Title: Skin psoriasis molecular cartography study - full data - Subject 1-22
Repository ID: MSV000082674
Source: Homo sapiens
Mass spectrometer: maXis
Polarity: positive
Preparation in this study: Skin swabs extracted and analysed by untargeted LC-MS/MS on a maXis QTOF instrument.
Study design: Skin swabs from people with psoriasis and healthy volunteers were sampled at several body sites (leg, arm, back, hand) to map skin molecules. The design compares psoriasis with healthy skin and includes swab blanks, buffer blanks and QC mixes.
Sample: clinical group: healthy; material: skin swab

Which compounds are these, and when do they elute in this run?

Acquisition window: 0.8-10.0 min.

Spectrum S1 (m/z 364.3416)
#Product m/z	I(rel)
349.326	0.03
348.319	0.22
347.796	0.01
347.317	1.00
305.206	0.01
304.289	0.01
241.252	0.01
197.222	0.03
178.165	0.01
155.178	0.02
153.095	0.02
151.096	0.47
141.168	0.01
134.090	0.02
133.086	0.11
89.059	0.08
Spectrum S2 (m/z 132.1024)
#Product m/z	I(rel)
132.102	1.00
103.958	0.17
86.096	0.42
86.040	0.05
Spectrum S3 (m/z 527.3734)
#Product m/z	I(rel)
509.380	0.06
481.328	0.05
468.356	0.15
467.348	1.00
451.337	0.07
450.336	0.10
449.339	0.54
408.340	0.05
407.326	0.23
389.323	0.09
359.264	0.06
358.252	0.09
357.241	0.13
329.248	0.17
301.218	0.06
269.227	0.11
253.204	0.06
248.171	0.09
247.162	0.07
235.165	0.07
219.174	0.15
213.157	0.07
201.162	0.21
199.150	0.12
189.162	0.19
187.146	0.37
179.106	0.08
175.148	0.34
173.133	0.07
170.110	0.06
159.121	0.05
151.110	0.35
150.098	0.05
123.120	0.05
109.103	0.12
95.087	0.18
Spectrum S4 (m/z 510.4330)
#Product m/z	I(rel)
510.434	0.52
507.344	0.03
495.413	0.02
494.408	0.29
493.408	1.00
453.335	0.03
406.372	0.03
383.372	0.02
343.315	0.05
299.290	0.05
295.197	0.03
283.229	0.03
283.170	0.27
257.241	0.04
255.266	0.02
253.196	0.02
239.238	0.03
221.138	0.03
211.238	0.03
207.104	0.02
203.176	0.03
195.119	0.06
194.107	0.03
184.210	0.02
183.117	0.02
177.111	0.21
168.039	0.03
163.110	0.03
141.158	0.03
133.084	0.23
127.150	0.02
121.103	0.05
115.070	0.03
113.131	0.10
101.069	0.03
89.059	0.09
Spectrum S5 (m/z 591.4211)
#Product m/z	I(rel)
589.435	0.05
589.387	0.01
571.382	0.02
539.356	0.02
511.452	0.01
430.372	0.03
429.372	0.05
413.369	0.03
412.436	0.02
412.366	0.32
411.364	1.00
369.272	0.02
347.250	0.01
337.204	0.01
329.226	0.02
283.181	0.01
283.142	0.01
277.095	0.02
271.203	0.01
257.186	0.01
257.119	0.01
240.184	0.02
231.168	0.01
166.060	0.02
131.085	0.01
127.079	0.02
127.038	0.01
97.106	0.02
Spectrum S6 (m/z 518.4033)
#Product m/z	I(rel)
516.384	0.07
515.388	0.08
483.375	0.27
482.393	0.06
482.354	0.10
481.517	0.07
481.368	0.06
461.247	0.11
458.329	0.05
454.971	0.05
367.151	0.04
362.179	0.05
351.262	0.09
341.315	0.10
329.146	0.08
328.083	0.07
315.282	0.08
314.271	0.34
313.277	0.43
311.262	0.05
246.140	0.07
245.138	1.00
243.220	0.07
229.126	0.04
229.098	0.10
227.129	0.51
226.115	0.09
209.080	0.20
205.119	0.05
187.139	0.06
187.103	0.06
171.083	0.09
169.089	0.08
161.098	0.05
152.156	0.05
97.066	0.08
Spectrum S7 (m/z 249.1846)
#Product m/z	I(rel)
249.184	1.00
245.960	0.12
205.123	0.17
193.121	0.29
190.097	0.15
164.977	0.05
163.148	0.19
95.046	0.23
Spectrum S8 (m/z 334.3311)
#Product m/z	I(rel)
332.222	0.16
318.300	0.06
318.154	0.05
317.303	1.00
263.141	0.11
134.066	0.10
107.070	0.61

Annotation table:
S1 (364.3416): C20H46NO4+; most likely C20H42O4 as [M+NH4]+. No structure assigned. Class: Organooxygen compounds. tR 438 s.
Fragment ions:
- 347.317 = C20H43O4+ loss of NH3
- 151.096 = C6H15O4+
Structure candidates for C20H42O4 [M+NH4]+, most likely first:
- 2-[2-(2-tetradecoxyethoxy)ethoxy]ethanol, CCCCCCCCCCCCCCOCCOCCOCCO: 47%
- none of these: 53%
S2 (132.1024): C6H14NO2+; most likely C6H13NO2 as [M+H]+. No structure assigned. Class: Carboxylic acids and derivatives. tR 570 s.
Fragment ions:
- 132.102 = C6H14NO2+ (precursor)
- 86.096 = C5H12N+ loss of CH2O2
Structure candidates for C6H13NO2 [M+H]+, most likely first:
- Isoleucine, CCC(C)C(N)C(=O)O: 30%
- Leucine, CC(C)CC(N)C(=O)O: 4%
- none of these: 66%
S3 (527.3734): Ion formula C33H51O5+; adduct and structure open. tR 467 s.
Fragment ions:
- 481.328 = C31H45O4+ loss of C2H6O
- 467.348 = C31H47O3+ loss of C2H4O2
- 450.336 = C27H46O5+•
- 449.339 = C31H45O2+ loss of C2H6O3
- 357.241 = C23H33O3+
- 329.248 = C22H33O2+
- 301.218 = C20H29O2+
- 269.227 = C20H29+
- 219.174 = C15H23O+
- 201.162 = C15H21+
- 179.106 = C11H15O2+
- 175.148 = C13H19+
- 173.133 = C13H17+
- 151.110 = C10H15O+
Structure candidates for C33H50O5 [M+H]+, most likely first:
- COC(=O)C12CCC3(C)C(=CCC4C5(C)CCC(=O)C(C)(C)C5CCC43C)C1CC(C)(C)C(OC(C)=O)C2: 6%
- COC(=O)C12CCC(C)=C(C=CC34OC3(C)CCC3C(C)(C)C(OC(C)=O)CCC34C)C1CC(C)(C)CC2: 5%
- none of these: 89%
S4 (510.4330): Ion formula C27H60NO7+; adduct and structure open. Class: Organooxygen compounds. tR 451 s.
Fragment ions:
- 510.434 = C27H60NO7+ (precursor)
- 494.408 = C26H56NO7+ loss of CH4
- 493.408 = C27H57O7+ loss of NH3
- 113.131 = C8H17+
S5 (591.4211): C35H59O7+; most likely C35H58O7 as [M+H]+. No structure assigned. Estimated probability 0.93. tR 428 s.
Fragment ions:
- 429.372 = C29H49O2+
- 411.364 = C29H47O+
Structure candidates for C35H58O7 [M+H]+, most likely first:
- CCC(CCC(C)C1CCC2C3C(=O)C=C4CC(OC5OC(CO)C(O)C(O)C5O)CCC4(C)C3CCC12C)C(C)C: 47%
- none of these: 53%
S6 (518.4033): Ion formula C28H56NO7+; adduct and structure open. tR 459 s.
Fragment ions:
- 245.138 = C12H21O5+
- 227.129 = C12H19O4+
- 209.080 = C11H13O4+
S7 (249.1846): Ion formula C16H25O2+; adduct and structure open. Estimated probability 0.93. tR 358 s.
Fragment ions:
- 249.184 = C16H25O2+ (precursor)
- 205.123 = C13H17O2+ loss of C3H8
- 193.121 = C12H17O2+ loss of C4H8
- 163.148 = C12H19+ loss of C4H6O2
S8 (334.3311): C19H44NO3+; most likely C19H40O3 as [M+NH4]+. No structure assigned. Estimated probability 0.92. tR 458 s.
Fragment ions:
- 318.300 = C18H40NO3+ loss of CH4
- 317.303 = C19H41O3+ loss of NH3
- 107.070 = C4H11O3+
Structure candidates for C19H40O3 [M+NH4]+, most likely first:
- 2-(2-pentadecoxyethoxy)ethanol, CCCCCCCCCCCCCCCOCCOCCO: 30%
- CC(C)CCCCCCCCCCCCOCCOCCO (in silico): 3%
- none of these: 67%
